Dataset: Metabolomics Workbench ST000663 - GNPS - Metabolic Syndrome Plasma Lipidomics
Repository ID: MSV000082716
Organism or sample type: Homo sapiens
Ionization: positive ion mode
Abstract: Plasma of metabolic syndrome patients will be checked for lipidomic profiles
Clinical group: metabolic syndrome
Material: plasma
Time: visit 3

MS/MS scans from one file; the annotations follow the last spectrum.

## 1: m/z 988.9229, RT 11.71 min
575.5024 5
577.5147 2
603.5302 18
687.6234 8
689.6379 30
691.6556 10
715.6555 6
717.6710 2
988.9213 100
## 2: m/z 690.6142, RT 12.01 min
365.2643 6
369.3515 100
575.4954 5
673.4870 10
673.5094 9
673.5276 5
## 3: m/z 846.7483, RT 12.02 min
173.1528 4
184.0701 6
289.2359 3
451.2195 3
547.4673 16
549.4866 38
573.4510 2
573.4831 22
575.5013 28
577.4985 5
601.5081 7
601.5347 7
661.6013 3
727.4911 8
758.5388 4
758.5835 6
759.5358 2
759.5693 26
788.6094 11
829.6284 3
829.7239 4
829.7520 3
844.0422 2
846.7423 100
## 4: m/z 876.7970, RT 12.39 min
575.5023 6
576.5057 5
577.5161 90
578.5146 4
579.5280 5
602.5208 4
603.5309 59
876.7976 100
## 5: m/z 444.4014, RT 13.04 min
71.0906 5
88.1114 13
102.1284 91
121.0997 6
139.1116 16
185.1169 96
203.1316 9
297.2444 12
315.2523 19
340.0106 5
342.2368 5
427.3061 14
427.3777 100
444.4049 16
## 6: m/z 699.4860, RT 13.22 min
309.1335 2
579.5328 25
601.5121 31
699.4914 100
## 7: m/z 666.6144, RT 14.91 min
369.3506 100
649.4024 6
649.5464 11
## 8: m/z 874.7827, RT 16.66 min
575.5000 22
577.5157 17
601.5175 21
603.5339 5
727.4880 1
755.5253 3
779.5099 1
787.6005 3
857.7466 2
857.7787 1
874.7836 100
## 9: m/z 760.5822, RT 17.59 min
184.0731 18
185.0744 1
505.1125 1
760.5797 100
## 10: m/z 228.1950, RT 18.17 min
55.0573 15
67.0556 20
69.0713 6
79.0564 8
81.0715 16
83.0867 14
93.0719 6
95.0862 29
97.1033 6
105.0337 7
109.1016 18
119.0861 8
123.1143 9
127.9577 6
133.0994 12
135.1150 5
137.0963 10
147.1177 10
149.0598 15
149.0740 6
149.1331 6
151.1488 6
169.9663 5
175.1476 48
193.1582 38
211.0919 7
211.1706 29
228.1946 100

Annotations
1 (988.9229): triacylglycerol; TG 60:2; C63H118O6; [M+NH4]+. Sum composition; the individual chains are not resolved.
Annotated peaks: 575.5024 C37H67O4+ | 577.5147 C37H69O4+ | 603.5302 C39H71O4+ | 687.6234 C45H83O4+ | 691.6556 C45H87O4+ | 715.6555 C47H87O4+ | 717.6710 C47H89O4+ | 988.9213 C63H122NO6+ (precursor)
2 (690.6142): Fragments are those of a cholesteryl ester. Mass fits CE 20:4, C47H76O2, as [M+NH4]+.
Annotated peaks: 369.3515 C27H45+
3 (846.7483): Level 3: TG 50:3 | C53H96O6 | [M+NH4]+. Sum composition; the individual chains are not resolved.
Annotated peaks: 173.1528 C10H21O2+ | 289.2359 C16H33O4+ | 549.4866 C35H65O4+ | 575.5013 C37H67O4+ | 601.5081 C38H67NO4+• | 829.7239 C53H97O6+
4 (876.7970): Level 3: TG 52:2 | C55H102O6 | [M+NH4]+.
Annotated peaks: 575.5023 C37H67O4+ | 577.5161 C37H69O4+ | 578.5146 C36H68NO4+ | 603.5309 C39H71O4+ | 876.7976 C55H106NO6+ (precursor)
5 (444.4014): Composition C26H54NO4+; not identified further.
Annotated peaks: 139.1116 C9H15O+ | 185.1169 C10H17O3+ | 315.2523 C18H35O4+ | 427.3777 C26H51O4+ | 444.4049 C26H54NO4+ (precursor)
6 (699.4860): Likely formula C37H73O8P ([M+Na]+, ion C37H73NaO8P+).
Annotated peaks: 579.5328 C35H72NaO4+ | 601.5121 C37H70NaO4+ | 699.4914 C37H73NaO8P+ (precursor)
7 (666.6144): cholesteryl ester; CE 18:2; C45H76O2; [M+NH4]+.
Annotated peaks: 369.3506 C27H45+
8 (874.7827): triacylglycerol; TG 52:3; C55H100O6; [M+NH4]+.
Annotated peaks: 575.5000 C37H67O4+ | 577.5157 C37H69O4+ | 601.5175 C39H69O4+ | 603.5339 C39H71O4+ | 874.7836 C55H104NO6+ (precursor)
9 (760.5822): phosphatidylcholine; PC 34:1; C42H82NO8P; [M+H]+.
Annotated peaks: 184.0731 C5H15NO4P+ | 760.5797 C42H83NO8P+ (precursor)
10 (228.1950): Composition C13H26NO2+; not identified further. Class: Fatty Acyls.
Annotated peaks: 95.0862 C7H11+ | 109.1016 C8H13+ | 119.0861 C9H11+ | 147.1177 C11H15+ | 149.1331 C11H17+ | 151.1488 C11H19+ | 175.1476 C13H19+ | 193.1582 C13H21O+ | 211.1706 C13H23O2+ | 228.1946 C13H26NO2+ (precursor)
